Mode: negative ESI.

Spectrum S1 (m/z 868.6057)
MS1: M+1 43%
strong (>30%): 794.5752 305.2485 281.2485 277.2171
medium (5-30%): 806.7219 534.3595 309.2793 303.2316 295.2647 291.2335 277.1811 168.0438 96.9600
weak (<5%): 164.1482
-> Main product ions: 305.2485 C20H33O2-, 281.2485 C18H33O2-, 277.2171 C18H29O2-. Likely formula C46H84NO8P ([M+CH3COO]-, ion C48H87NO10P-). It comes off at 12.5 min. CE 30.

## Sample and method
Sample origin: Caenorhabditis elegans
Instrument: Thermo Orbitrap ID-X Tribrid
Sample: material: whole worms (day 1 adults); genotype: wild type; method: negative mode lipidomics, C18; medium: NGM plates with OP50, 51 mM NaCl; time: day 1 adult; sample source: C.Elegans tissue
Title: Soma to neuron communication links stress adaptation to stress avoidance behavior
